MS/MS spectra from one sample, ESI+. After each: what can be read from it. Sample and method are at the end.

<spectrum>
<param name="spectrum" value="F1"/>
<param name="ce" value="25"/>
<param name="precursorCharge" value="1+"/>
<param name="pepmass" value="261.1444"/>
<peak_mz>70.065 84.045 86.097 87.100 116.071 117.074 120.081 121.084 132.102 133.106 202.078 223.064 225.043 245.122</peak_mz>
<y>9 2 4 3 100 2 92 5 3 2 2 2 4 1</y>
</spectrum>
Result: Ion C11H21N2O5+, likely [M+H]+ of C11H20N2O5; structure open. Likely class: Carboxylic acids and derivatives. Eluted at 647 s.
Peaks:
- 70.065 C4H8N+
- 116.071 C5H10NO2+
- 120.081 C8H10N+

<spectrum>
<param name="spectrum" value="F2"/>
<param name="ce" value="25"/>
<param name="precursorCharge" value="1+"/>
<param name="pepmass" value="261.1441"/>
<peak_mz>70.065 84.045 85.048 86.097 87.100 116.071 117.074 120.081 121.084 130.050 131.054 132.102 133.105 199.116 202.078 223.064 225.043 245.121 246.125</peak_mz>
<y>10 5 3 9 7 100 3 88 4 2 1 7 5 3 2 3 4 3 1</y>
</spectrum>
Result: Ion C11H21N2O5+, likely [M+H]+ of C11H20N2O5; structure open. Likely class: Carboxylic acids and derivatives. Eluted at 653 s.
Peaks:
- 70.065 C4H8N+
- 84.045 C4H6NO+
- 86.097 C5H12N+
- 116.071 C5H10NO2+
- 120.081 C8H10N+
- 132.102 C6H14NO2+

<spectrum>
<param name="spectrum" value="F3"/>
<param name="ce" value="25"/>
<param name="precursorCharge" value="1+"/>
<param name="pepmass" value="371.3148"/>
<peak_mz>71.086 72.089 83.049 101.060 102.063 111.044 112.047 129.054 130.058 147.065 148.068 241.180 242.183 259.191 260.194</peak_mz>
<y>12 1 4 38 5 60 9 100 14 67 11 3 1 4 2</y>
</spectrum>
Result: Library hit: Di(2-ethylhexyl) adipate; C22H42O4; [M+H]+; CCCCC(CC)COC(=O)CCCCC(=O)OCC(CC)CCCC. Eluted at 580 s.
Peaks:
- 71.086 C5H11+
- 83.049 C5H7O+
- 101.060 C5H9O2+
- 111.044 C6H7O2+
- 129.054 C6H9O3+
- 147.065 C6H11O4+
- 241.180 C14H25O3+ from *C(=O)CCCCC(=O)OCC(CC)CCCC
- 259.191 C14H27O4+ from *OC(=O)CCCCC(=O)OCC(CC)CCCC

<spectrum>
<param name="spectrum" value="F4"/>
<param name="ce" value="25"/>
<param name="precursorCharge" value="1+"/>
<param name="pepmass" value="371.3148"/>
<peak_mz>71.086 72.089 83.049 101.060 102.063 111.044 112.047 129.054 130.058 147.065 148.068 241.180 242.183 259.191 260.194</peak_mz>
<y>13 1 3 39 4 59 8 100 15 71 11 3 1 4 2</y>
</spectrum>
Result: Di(2-ethylhexyl) adipate, C22H42O4, [M+H]+, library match (level 2). SMILES CCCCC(CC)COC(=O)CCCCC(=O)OCC(CC)CCCC No standard was run, so an isomer is possible. Eluted at 571 s.
Peaks:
- 71.086 C5H11+
- 83.049 C5H7O+
- 101.060 C5H9O2+
- 111.044 C6H7O2+
- 129.054 C6H9O3+
- 147.065 C6H11O4+
- 241.180 C14H25O3+ from *C(=O)CCCCC(=O)OCC(CC)CCCC
- 259.191 C14H27O4+ from *OC(=O)CCCCC(=O)OCC(CC)CCCC

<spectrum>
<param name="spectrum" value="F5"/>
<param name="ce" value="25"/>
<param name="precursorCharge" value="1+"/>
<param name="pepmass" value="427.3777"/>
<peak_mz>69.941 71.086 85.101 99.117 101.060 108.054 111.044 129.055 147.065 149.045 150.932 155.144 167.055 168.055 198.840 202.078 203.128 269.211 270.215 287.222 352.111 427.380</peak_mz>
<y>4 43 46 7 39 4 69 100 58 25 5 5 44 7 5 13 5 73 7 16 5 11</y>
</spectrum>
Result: Ion C26H51O4+, likely [M+H]+ of C26H50O4; structure open. Eluted at 647 s.
Peaks:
- 71.086 C5H11+
- 85.101 C6H13+
- 99.117 C7H15+
- 101.060 C5H9O2+
- 111.044 C6H7O2+
- 129.055 C6H9O3+
- 147.065 C6H11O4+
- 203.128 C10H19O4+
- 269.211 C16H29O3+
- 287.222 C16H31O4+
- 427.380 precursor
Possible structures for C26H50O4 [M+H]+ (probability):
- bis(8-methylnonyl) hexanedioate, CC(C)CCCCCCCOC(=O)CCCCC(=O)OCCCCCCCC(C)C (21%)
- didecyl hexanedioate, CCCCCCCCCCOC(=O)CCCCC(=O)OCCCCCCCCCC (5%)
- CC(C)CCCC(C)CCOC(=O)CCCCC(=O)OCCC(C)CCCC(C)C (in silico) (4%)
- bis(5-methyl-2-propan-2-ylhexyl) hexanedioate, CC(C)CCC(COC(=O)CCCCC(=O)OCC(CCC(C)C)C(C)C)C(C)C (4%)
- bis(2-ethyloctyl) hexanedioate, CCCCCCC(CC)COC(=O)CCCCC(=O)OCC(CC)CCCCCC (4%)
- none of these (62%)

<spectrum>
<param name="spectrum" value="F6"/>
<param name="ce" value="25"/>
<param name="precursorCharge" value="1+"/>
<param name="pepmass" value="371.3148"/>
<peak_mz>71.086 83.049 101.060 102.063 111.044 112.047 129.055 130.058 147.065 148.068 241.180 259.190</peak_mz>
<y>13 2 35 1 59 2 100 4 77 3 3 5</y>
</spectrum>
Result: [M+H]+ of Di(2-ethylhexyl) adipate (C22H42O4); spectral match. CCCCC(CC)COC(=O)CCCCC(=O)OCC(CC)CCCC. Eluted at 645 s.
Peaks:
- 71.086 C5H11+
- 83.049 C5H7O+
- 101.060 C5H9O2+
- 111.044 C6H7O2+
- 129.055 C6H9O3+
- 147.065 C6H11O4+
- 241.180 C14H25O3+ from *C(=O)CCCCC(=O)OCC(CC)CCCC
- 259.190 C14H27O4+ from *OC(=O)CCCCC(=O)OCC(CC)CCCC

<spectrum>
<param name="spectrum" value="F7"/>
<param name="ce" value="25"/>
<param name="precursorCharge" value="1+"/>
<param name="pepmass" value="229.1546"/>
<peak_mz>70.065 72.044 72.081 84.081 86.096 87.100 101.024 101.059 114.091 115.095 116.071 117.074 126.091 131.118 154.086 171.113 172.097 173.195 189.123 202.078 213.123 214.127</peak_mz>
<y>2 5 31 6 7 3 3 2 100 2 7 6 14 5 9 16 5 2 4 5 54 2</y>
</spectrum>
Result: Ion C11H21N2O3+, likely [M+H]+ of C11H20N2O3; structure open. Eluted at 577 s.
Peaks:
- 72.044 C3H6NO+
- 72.081 C4H10N+
- 84.081 C5H10N+
- 86.096 C5H12N+
- 114.091 C6H12NO+
- 116.071 C5H10NO2+
- 126.091 C7H12NO+
- 131.118 C6H15N2O+ loss of C5H6O2
- 154.086 C8H12NO2+ loss of C3H9NO
- 171.113 C8H15N2O2+ loss of C3H6O
- 172.097 C8H14NO3+ loss of C3H7N
- 189.123 C8H17N2O3+ loss of C3H4
- 213.123 C10H17N2O3+ loss of CH4
Possible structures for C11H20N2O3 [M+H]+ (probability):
- CC(=O)CCC(=O)NCCCCNC(C)=O (in silico) (21%)
- none of these (79%)

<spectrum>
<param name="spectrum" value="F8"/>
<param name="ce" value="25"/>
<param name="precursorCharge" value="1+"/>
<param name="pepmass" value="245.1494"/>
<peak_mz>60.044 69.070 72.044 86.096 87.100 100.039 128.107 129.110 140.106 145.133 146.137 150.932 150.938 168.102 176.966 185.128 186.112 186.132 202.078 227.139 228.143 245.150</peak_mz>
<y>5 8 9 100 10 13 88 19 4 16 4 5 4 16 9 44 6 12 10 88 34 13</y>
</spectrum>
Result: Ion C11H21N2O4+, likely [M+H]+ of C11H20N2O4; structure open. Eluted at 644 s.
Peaks:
- 60.044 C2H6NO+
- 69.070 C5H9+
- 72.044 C3H6NO+
- 86.096 C5H12N+
- 100.039 C4H6NO2+
- 128.107 C7H14NO+
- 140.106 C8H14NO+
- 145.133 C7H17N2O+
- 168.102 C9H14NO2+ loss of C2H7NO2
- 185.128 C9H17N2O2+ loss of C2H4O2
- 186.112 C9H16NO3+ loss of C2H5NO
- 227.139 C11H19N2O3+ loss of H2O
- 245.150 precursor
Possible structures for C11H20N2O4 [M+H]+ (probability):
- CC(=O)NCCCCCNC(=O)CCC(=O)O (in silico) (22%)
- none of these (78%)

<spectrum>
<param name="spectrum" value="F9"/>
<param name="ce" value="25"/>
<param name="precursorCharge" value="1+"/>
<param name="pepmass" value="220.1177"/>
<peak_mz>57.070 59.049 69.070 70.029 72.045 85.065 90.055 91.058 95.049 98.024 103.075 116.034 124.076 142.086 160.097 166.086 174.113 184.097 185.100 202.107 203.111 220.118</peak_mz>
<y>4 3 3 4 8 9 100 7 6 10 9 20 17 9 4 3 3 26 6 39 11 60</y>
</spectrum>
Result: [M+H]+, C9H17NO5, C(CNC(=O)C(O)C(C)(C)CO)C(=O)O, pantothenic acid [level 2]. Eluted at 598 s.
Peaks:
- 57.070 C4H9+
- 59.049 C3H7O+
- 69.070 C5H9+
- 70.029 C3H4NO+
- 72.045 C3H6NO+
- 85.065 C5H9O+
- 90.055 C3H8NO2+
- 95.049 C6H7O+
- 98.024 C4H4NO2+
- 103.075 C5H11O2+ from *C(O)C(C)(C)CO
- 116.034 C4H6NO3+ from *C(=O)NCCC(=O)O
- 124.076 C7H10NO+ loss of C2H8O4
- 142.086 C7H12NO2+ loss of C2H6O3
- 160.097 C7H14NO3+ from *CNC(=O)C(O)C(C)(C)CO
- 166.086 C9H12NO2+ loss of 3 H2O
- 174.113 C8H16NO3+ loss of CH2O2
- 184.097 C9H14NO3+ loss of 2 H2O
- 202.107 C9H16NO4+ loss of H2O
- 220.118 precursor

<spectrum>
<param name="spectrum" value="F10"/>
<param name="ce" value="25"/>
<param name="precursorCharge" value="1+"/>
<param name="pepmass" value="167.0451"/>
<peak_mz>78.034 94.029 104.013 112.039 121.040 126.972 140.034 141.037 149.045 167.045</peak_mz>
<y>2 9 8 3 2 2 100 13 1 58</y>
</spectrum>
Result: Ion C7H7N2O3+, likely [M+H]+ of C7H6N2O3; structure open. Eluted at 631 s.
Peaks:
- 94.029 C5H4NO+ loss of C2H3NO2
- 140.034 C6H6NO3+ loss of HCN
- 167.045 precursor
Possible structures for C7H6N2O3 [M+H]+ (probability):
- 2-carbamoylpyridine-4-carboxylic acid, NC(=O)c1cc(C(=O)O)ccn1 (9%)
- 6-carbamoylpyridine-2-carboxylic acid, NC(=O)c1cccc(C(=O)O)n1 (6%)
- none of these (85%)

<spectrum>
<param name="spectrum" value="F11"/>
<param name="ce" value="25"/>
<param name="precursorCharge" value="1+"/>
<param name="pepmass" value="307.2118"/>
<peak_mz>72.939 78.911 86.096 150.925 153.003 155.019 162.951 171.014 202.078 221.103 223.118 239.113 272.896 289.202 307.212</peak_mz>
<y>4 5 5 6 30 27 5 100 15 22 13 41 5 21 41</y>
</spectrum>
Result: Not annotated. Eluted at 590 s.

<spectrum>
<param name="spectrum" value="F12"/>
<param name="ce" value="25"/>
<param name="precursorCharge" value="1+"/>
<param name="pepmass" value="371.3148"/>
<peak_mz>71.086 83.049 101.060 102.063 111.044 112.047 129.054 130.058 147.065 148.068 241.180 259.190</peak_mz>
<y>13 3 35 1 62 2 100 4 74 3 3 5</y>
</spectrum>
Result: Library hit: Di(2-ethylhexyl) adipate; C22H42O4; [M+H]+; CCCCC(CC)COC(=O)CCCCC(=O)OCC(CC)CCCC. Stereochemistry is not determined. Eluted at 580 s.
Peaks:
- 71.086 C5H11+
- 83.049 C5H7O+
- 101.060 C5H9O2+
- 111.044 C6H7O2+
- 129.054 C6H9O3+
- 147.065 C6H11O4+
- 241.180 C14H25O3+ from *C(=O)CCCCC(=O)OCC(CC)CCCC
- 259.190 C14H27O4+ from *OC(=O)CCCCC(=O)OCC(CC)CCCC

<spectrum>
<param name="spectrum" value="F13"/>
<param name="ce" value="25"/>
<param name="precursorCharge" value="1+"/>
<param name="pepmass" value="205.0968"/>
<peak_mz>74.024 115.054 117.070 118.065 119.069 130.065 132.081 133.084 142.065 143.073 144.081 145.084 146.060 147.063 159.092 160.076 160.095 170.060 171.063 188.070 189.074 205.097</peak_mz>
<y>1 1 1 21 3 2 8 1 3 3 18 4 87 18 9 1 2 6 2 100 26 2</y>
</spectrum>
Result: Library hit: Tryptophan; C11H12N2O2; [M+H]+; C(=O)(O)C(N)Cc1c[nH]c2ccccc12. Could also be O=C(O)CNCc1c[nH]c2ccccc12. Eluted at 605 s.
Peaks:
- 74.024 C2H4NO2+
- 115.054 C9H7+ loss of C2H6N2O2
- 117.070 C9H9+ loss of C2H4N2O2
- 118.065 C8H8N+ loss of C3H5NO2
- 130.065 C9H8N+ loss of C2H5NO2
- 132.081 C9H10N+ loss of C2H3NO2
- 142.065 C10H8N+ loss of CH5NO2
- 144.081 C10H10N+ loss of CH3NO2
- 146.060 C9H8NO+ loss of C2H5NO
- 159.092 C10H11N2+ loss of CH2O2
- 160.076 C10H10NO+ loss of CH3NO
- 170.060 C11H8NO+ loss of H2O + NH3
- 188.070 C11H10NO2+ loss of NH3
- 205.097 precursor

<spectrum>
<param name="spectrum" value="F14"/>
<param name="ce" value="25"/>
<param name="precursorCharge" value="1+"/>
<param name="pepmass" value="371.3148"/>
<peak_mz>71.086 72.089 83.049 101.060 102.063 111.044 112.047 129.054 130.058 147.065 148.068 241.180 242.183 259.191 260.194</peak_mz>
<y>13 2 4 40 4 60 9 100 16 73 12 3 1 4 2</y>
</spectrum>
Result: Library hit: Di(2-ethylhexyl) adipate; C22H42O4; [M+H]+; C(CCC)C(CC)COC(=O)CCCCC(=O)OCC(CC)CCCC. Isomers are not excluded. Eluted at 620 s.
Peaks:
- 71.086 C5H11+
- 83.049 C5H7O+
- 101.060 C5H9O2+
- 111.044 C6H7O2+
- 129.054 C6H9O3+
- 147.065 C6H11O4+
- 241.180 C14H25O3+ from *C(=O)CCCCC(=O)OCC(CC)CCCC
- 259.191 C14H27O4+ from *OC(=O)CCCCC(=O)OCC(CC)CCCC

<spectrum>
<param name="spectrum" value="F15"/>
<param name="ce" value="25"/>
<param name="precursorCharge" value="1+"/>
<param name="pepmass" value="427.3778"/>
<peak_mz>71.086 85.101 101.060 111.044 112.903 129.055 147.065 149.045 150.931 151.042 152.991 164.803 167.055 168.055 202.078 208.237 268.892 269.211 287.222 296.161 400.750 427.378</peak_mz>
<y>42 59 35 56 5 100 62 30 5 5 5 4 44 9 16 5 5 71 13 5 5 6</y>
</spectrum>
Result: Ion C26H51O4+, likely [M+H]+ of C26H50O4; structure open. Eluted at 622 s.
Peaks:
- 71.086 C5H11+
- 85.101 C6H13+
- 101.060 C5H9O2+
- 111.044 C6H7O2+
- 129.055 C6H9O3+
- 147.065 C6H11O4+
- 269.211 C16H29O3+
- 287.222 C16H31O4+
- 427.378 precursor
Possible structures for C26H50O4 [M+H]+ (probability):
- bis(8-methylnonyl) hexanedioate, CC(C)CCCCCCCOC(=O)CCCCC(=O)OCCCCCCCC(C)C (21%)
- didecyl hexanedioate, CCCCCCCCCCOC(=O)CCCCC(=O)OCCCCCCCCCC (5%)
- CC(C)CCCC(C)CCOC(=O)CCCCC(=O)OCCC(C)CCCC(C)C (in silico) (4%)
- bis(5-methyl-2-propan-2-ylhexyl) hexanedioate, CC(C)CCC(COC(=O)CCCCC(=O)OCC(CCC(C)C)C(C)C)C(C)C (4%)
- bis(2-ethyloctyl) hexanedioate, CCCCCCC(CC)COC(=O)CCCCC(=O)OCC(CC)CCCCCC (4%)
- none of these (62%)

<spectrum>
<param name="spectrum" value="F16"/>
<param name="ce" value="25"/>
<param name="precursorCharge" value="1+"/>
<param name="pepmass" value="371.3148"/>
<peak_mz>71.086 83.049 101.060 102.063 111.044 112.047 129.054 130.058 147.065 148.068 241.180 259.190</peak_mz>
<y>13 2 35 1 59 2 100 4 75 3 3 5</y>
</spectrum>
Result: Level 2: Di(2-ethylhexyl) adipate | C22H42O4 | [M+H]+ | CCCCC(CC)COC(=O)CCCCC(=O)OCC(CC)CCCC Isomers are not excluded. Eluted at 570 s.
Peaks:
- 71.086 C5H11+
- 83.049 C5H7O+
- 101.060 C5H9O2+
- 111.044 C6H7O2+
- 129.054 C6H9O3+
- 147.065 C6H11O4+
- 241.180 C14H25O3+ from *C(=O)CCCCC(=O)OCC(CC)CCCC
- 259.190 C14H27O4+ from *OC(=O)CCCCC(=O)OCC(CC)CCCC

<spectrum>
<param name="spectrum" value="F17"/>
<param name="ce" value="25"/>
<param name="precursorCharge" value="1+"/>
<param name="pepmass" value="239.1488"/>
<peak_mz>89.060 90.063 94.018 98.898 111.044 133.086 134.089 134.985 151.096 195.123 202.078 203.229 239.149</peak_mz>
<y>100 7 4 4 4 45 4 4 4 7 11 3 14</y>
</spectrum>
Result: Ion formula C10H23O6+; adduct and structure open. May be an in-source fragment. Eluted at 648 s.
Peaks:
- 89.060 C4H9O2+
- 111.044 C6H7O2+
- 133.086 C6H13O3+
- 151.096 C6H15O4+ loss of C4H8O2
- 195.123 C8H19O5+ loss of C2H4O
- 239.149 precursor

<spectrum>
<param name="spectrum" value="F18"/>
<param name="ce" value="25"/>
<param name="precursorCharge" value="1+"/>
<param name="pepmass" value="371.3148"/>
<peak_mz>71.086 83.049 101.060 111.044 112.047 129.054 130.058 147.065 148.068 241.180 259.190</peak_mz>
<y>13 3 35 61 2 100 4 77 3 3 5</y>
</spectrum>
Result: C22H42O4, seen as [M+H]+. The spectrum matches Di(2-ethylhexyl) adipate, CCCCC(CC)COC(=O)CCCCC(=O)OCC(CC)CCCC (MSI level 2). Isomers are not excluded. Eluted at 620 s.
Peaks:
- 71.086 C5H11+
- 83.049 C5H7O+
- 101.060 C5H9O2+
- 111.044 C6H7O2+
- 129.054 C6H9O3+
- 147.065 C6H11O4+
- 241.180 C14H25O3+ from *C(=O)CCCCC(=O)OCC(CC)CCCC
- 259.190 C14H27O4+ from *OC(=O)CCCCC(=O)OCC(CC)CCCC

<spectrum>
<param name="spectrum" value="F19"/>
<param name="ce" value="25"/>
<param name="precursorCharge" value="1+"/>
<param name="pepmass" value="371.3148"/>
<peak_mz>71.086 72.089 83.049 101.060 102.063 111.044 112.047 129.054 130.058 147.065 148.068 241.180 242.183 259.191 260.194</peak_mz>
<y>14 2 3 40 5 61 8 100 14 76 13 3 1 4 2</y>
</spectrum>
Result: [M+H]+, C22H42O4, CCCCC(CC)COC(=O)CCCCC(=O)OCC(CC)CCCC, Di(2-ethylhexyl) adipate [level 2]. Eluted at 646 s.
Peaks:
- 71.086 C5H11+
- 83.049 C5H7O+
- 101.060 C5H9O2+
- 111.044 C6H7O2+
- 129.054 C6H9O3+
- 147.065 C6H11O4+
- 241.180 C14H25O3+ from *C(=O)CCCCC(=O)OCC(CC)CCCC
- 259.191 C14H27O4+ from *OC(=O)CCCCC(=O)OCC(CC)CCCC

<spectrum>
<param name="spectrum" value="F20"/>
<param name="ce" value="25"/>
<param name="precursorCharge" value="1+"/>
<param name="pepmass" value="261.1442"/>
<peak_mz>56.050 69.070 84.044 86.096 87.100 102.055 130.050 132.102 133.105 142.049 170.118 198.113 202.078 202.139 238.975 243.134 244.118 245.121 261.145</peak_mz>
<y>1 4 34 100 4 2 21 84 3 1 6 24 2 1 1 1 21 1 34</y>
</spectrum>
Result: [M+H]+ of gamma-Glutamylleucine (C11H20N2O5); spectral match. C(=O)(O)C(N)CCC(O)=NC(CC(C)C)C(=O)O Regioisomers cannot be ruled out by MS2. Eluted at 637 s.
Peaks:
- 56.050 C3H6N+
- 84.044 C4H6NO+
- 86.096 C5H12N+
- 102.055 C4H8NO2+
- 130.050 C5H8NO3+
- 132.102 C6H14NO2+
- 142.049 C6H8NO3+
- 170.118 C9H16NO2+ loss of C2H5NO3
- 198.113 C10H16NO3+ loss of CH5NO2
- 243.134 C11H19N2O4+ loss of H2O
- 244.118 C11H18NO5+ loss of NH3
- 261.145 precursor

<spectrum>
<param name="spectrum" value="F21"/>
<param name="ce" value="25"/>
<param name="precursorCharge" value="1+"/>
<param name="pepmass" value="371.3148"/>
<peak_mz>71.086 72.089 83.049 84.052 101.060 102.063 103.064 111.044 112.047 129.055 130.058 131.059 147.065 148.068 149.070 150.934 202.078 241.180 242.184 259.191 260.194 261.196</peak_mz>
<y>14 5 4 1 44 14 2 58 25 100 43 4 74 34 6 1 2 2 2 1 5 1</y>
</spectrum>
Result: [M+H]+ of C22H42O4. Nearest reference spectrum Di(2-ethylhexyl) adipate, CCCCC(CC)COC(=O)CCCCC(=O)OCC(CC)CCCC; the fit is partial, so an isomer is as likely. Eluted at 571 s.
Peaks:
- 71.086 C5H11+
- 83.049 C5H7O+
- 101.060 C5H9O2+
- 111.044 C6H7O2+
- 129.055 C6H9O3+
- 147.065 C6H11O4+
- 241.180 C14H25O3+
- 259.191 C14H27O4+

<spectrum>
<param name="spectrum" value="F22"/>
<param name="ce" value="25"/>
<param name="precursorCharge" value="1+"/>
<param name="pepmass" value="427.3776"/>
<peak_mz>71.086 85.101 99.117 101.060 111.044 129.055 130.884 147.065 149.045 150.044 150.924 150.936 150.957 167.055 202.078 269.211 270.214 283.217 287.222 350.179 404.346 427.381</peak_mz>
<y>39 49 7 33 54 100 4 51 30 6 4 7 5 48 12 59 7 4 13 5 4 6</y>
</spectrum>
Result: Ion C26H51O4+, likely [M+H]+ of C26H50O4; structure open. Eluted at 589 s.
Peaks:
- 71.086 C5H11+
- 85.101 C6H13+
- 99.117 C7H15+
- 101.060 C5H9O2+
- 111.044 C6H7O2+
- 129.055 C6H9O3+
- 147.065 C6H11O4+
- 269.211 C16H29O3+
- 287.222 C16H31O4+
- 427.381 precursor
Possible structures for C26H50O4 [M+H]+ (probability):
- bis(8-methylnonyl) hexanedioate, CC(C)CCCCCCCOC(=O)CCCCC(=O)OCCCCCCCC(C)C (21%)
- didecyl hexanedioate, CCCCCCCCCCOC(=O)CCCCC(=O)OCCCCCCCCCC (5%)
- CC(C)CCCC(C)CCOC(=O)CCCCC(=O)OCCC(C)CCCC(C)C (in silico) (4%)
- bis(5-methyl-2-propan-2-ylhexyl) hexanedioate, CC(C)CCC(COC(=O)CCCCC(=O)OCC(CCC(C)C)C(C)C)C(C)C (4%)
- bis(2-ethyloctyl) hexanedioate, CCCCCCC(CC)COC(=O)CCCCC(=O)OCC(CC)CCCCCC (4%)
- none of these (62%)

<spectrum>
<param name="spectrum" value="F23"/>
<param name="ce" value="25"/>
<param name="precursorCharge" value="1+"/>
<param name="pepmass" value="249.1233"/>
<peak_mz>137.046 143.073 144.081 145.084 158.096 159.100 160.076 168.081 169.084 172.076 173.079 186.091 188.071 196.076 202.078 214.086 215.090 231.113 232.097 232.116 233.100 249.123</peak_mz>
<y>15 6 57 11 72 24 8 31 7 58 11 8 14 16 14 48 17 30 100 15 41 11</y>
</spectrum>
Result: Ion C13H17N2O3+, likely [M+H]+ of C13H16N2O3; structure open. Eluted at 628 s.
Peaks:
- 144.081 C10H10N+
- 158.096 C11H12N+ loss of C2H5NO3
- 160.076 C10H10NO+ loss of C3H7NO2
- 168.081 C12H10N+ loss of CH7NO3
- 172.076 C11H10NO+ loss of C2H7NO2
- 186.091 C12H12NO+ loss of CH5NO2
- 188.071 C11H10NO2+ loss of C2H7NO
- 196.076 C13H10NO+ loss of 2 H2O + NH3
- 214.086 C13H12NO2+ loss of H2O + NH3
- 231.113 C13H15N2O2+ loss of H2O
- 232.097 C13H14NO3+ loss of NH3
- 249.123 precursor
Possible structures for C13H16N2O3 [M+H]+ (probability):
- 2-amino-3-[2-(2-hydroxyethyl)-1H-indol-3-yl]propanoic acid, NC(Cc1c(CCO)[nH]c2ccccc12)C(=O)O (19%)
- NC(CC12OCCC1Nc1ccccc12)C(=O)O (3%)
- NC(CC12CCOC1Nc1ccccc12)C(=O)O (3%)
- none of these (75%)

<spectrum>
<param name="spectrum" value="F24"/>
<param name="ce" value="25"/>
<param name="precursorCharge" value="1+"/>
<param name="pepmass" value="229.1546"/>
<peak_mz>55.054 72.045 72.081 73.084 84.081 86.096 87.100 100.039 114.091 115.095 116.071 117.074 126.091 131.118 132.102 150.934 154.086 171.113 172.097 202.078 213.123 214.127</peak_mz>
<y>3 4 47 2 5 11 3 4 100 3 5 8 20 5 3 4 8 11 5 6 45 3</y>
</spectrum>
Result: Ion C11H21N2O3+, likely [M+H]+ of C11H20N2O3; structure open. Eluted at 579 s.
Peaks:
- 72.045 C3H6NO+
- 72.081 C4H10N+
- 84.081 C5H10N+
- 86.096 C5H12N+
- 114.091 C6H12NO+
- 116.071 C5H10NO2+
- 126.091 C7H12NO+
- 131.118 C6H15N2O+ loss of C5H6O2
- 154.086 C8H12NO2+ loss of C3H9NO
- 171.113 C8H15N2O2+ loss of C3H6O
- 172.097 C8H14NO3+ loss of C3H7N
- 213.123 C10H17N2O3+ loss of CH4
Possible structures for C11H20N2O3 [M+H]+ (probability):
- CC(=O)CCC(=O)NCCCCNC(C)=O (in silico) (21%)
- none of these (79%)

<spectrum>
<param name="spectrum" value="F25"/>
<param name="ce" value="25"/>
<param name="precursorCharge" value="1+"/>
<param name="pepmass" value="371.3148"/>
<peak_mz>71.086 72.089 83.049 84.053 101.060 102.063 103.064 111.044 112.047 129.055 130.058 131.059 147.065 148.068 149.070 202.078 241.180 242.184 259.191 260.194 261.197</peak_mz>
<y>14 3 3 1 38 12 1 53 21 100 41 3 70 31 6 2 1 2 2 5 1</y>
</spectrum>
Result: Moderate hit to Di(2-ethylhexyl) adipate, CCCCC(CC)COC(=O)CCCCC(=O)OCC(CC)CCCC; C22H42O4 as [M+H]+. The formula is firmer than the structure. Eluted at 632 s.
Peaks:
- 71.086 C5H11+
- 83.049 C5H7O+
- 101.060 C5H9O2+
- 111.044 C6H7O2+
- 129.055 C6H9O3+
- 147.065 C6H11O4+
- 241.180 C14H25O3+
- 259.191 C14H27O4+

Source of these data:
Organism: Homo sapiens
Acquired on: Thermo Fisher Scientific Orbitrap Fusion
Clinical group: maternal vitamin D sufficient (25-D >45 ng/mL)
Extract: methanol
Material: infant stool
Sample: sample source: Infant Stool MS Ionization; vitamin d status: High; chromatography: Reversed phase; Phenomenex Luna C18 (100 mm x 1 mm, 3-micron, 100 angstrom Pore)
Title: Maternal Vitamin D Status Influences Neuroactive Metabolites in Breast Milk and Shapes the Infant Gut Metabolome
